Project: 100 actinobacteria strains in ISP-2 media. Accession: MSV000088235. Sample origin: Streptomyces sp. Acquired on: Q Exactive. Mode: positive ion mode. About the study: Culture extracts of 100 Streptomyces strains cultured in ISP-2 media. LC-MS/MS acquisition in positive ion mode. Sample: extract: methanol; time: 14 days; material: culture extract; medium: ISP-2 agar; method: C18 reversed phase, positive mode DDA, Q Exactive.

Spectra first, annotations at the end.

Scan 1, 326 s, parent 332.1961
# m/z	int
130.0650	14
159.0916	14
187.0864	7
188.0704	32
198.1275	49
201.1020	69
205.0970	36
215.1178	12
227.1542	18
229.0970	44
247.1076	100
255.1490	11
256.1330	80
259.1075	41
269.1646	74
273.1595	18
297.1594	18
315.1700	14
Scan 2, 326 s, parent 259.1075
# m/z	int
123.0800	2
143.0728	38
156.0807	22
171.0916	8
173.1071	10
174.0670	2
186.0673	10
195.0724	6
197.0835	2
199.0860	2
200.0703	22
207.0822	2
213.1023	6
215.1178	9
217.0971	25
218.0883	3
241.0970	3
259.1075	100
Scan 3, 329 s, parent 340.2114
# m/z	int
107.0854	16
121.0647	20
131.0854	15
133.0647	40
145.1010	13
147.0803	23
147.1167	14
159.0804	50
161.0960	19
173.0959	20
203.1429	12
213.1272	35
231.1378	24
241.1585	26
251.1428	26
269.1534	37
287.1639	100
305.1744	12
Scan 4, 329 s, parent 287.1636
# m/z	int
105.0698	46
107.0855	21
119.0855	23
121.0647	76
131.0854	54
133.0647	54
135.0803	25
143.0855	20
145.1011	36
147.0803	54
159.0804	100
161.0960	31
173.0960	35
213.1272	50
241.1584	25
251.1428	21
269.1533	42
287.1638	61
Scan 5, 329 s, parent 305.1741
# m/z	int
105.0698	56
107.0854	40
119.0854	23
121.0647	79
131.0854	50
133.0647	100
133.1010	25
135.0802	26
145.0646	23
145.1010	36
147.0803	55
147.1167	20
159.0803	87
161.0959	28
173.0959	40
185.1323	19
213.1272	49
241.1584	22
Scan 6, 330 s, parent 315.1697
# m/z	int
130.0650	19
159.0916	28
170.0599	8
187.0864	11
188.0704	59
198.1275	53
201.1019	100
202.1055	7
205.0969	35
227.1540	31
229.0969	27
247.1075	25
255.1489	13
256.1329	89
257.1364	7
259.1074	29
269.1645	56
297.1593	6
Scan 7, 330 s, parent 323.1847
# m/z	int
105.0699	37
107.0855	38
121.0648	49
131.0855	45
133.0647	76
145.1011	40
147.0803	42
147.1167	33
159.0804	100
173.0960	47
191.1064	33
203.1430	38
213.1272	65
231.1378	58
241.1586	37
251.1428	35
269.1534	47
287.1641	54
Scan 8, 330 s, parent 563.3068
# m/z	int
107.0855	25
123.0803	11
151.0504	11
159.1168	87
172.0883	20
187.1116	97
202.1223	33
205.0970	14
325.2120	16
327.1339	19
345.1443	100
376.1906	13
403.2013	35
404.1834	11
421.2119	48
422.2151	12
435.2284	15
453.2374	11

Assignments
1 (332.1961): Likely formula C18H22N2O3 ([M+NH4]+, ion C18H26N3O3+).
Peak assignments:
315.1700 C18H23N2O3+
297.1594 C18H21N2O2+
273.1595 C16H21N2O2+
269.1646 C17H21N2O+
259.1075 C14H15N2O3+
256.1330 C16H18NO2+
255.1490 C16H19N2O+
247.1076 C13H15N2O3+
229.0970 C13H13N2O2+
227.1542 C15H19N2+
215.1178 C13H15N2O+
205.0970 C11H13N2O2+
201.1020 C12H13N2O+
198.1275 C14H16N+
188.0704 C11H10NO2+
187.0864 C11H11N2O+
159.0916 C10H11N2+
130.0650 C9H8N+
2 (259.1075): Composition C14H15N2O3+; not identified further.
Peak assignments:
259.1075 precursor
241.0970 C14H13N2O2+
217.0971 C12H13N2O2+
215.1178 C13H15N2O+
213.1023 C13H13N2O+
200.0703 C12H10NO2+
199.0860 C12H11N2O+
186.0673 C12H10O2+•
173.1071 C11H13N2+
171.0916 C11H11N2+
156.0807 C11H10N+
143.0728 C10H9N+•
123.0800 C8H11O+
3 (340.2114): Likely formula C18H26O5 ([M+NH4]+, ion C18H30NO5+).
Peak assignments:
305.1744 C18H25O4+
287.1639 C18H23O3+
269.1534 C18H21O2+
251.1428 C18H19O+
241.1585 C17H21O+
231.1378 C15H19O2+
213.1272 C15H17O+
203.1429 C14H19O+
173.0959 C12H13O+
161.0960 C11H13O+
159.0804 C11H11O+
147.1167 C11H15+
147.0803 C10H11O+
145.1010 C11H13+
133.0647 C9H9O+
131.0854 C10H11+
121.0647 C8H9O+
107.0854 C8H11+
4 (287.1636): Composition C18H23O3+; not identified further. May be an in-source fragment of 3.
Peak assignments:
287.1638 precursor
269.1533 C18H21O2+
251.1428 C18H19O+
241.1584 C17H21O+
213.1272 C15H17O+
173.0960 C12H13O+
161.0960 C11H13O+
159.0804 C11H11O+
147.0803 C10H11O+
145.1011 C11H13+
143.0855 C11H11+
135.0803 C9H11O+
133.0647 C9H9O+
131.0854 C10H11+
121.0647 C8H9O+
119.0855 C9H11+
107.0855 C8H11+
105.0698 C8H9+
5 (305.1741): Composition C18H25O4+; not identified further.
Peak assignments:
241.1584 C17H21O+
213.1272 C15H17O+
185.1323 C14H17+
173.0959 C12H13O+
161.0959 C11H13O+
159.0803 C11H11O+
147.1167 C11H15+
147.0803 C10H11O+
145.1010 C11H13+
145.0646 C10H9O+
135.0802 C9H11O+
133.1010 C10H13+
133.0647 C9H9O+
131.0854 C10H11+
121.0647 C8H9O+
119.0854 C9H11+
107.0854 C8H11+
105.0698 C8H9+
6 (315.1697): Likely formula C18H22N2O3 ([M+H]+, ion C18H23N2O3+).
Ranked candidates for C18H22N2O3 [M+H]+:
Ac-r-N-DMAT, C=CC(C)(C)n1cc(CC(NC(C)=O)C(=O)O)c2ccccc21: 0.27
something else: 0.73
Peak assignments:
297.1593 C18H21N2O2+
269.1645 C17H21N2O+
259.1074 C14H15N2O3+
256.1329 C16H18NO2+
255.1489 C16H19N2O+
247.1075 C13H15N2O3+
229.0969 C13H13N2O2+
227.1540 C15H19N2+
205.0969 C11H13N2O2+
201.1019 C12H13N2O+
198.1275 C14H16N+
188.0704 C11H10NO2+
187.0864 C11H11N2O+
170.0599 C11H8NO+
159.0916 C10H11N2+
130.0650 C9H8N+
7 (323.1847): Composition C18H27O5+; not identified further.
Peak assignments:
287.1641 C18H23O3+
269.1534 C18H21O2+
251.1428 C18H19O+
241.1586 C17H21O+
231.1378 C15H19O2+
213.1272 C15H17O+
203.1430 C14H19O+
191.1064 C12H15O2+
173.0960 C12H13O+
159.0804 C11H11O+
147.1167 C11H15+
147.0803 C10H11O+
145.1011 C11H13+
133.0647 C9H9O+
131.0855 C10H11+
121.0648 C8H9O+
107.0855 C8H11+
105.0699 C8H9+
8 (563.3068): Likely formula C28H39N3O8 ([M+NH4]+, ion C28H43N4O8+).
Peak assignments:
453.2374 C26H33N2O5+
435.2284 C26H31N2O4+
421.2119 C25H29N2O4+
404.1834 C22H28O7+•
403.2013 C25H27N2O3+
345.1443 C18H21N2O5+
327.1339 C18H19N2O4+
325.2120 C17H29N2O4+
205.0970 C11H13N2O2+
202.1223 C13H16NO+
187.1116 C13H15O+
172.0883 C12H12O+•
159.1168 C12H15+
151.0504 C7H7N2O2+
123.0803 C8H11O+
107.0855 C8H11+
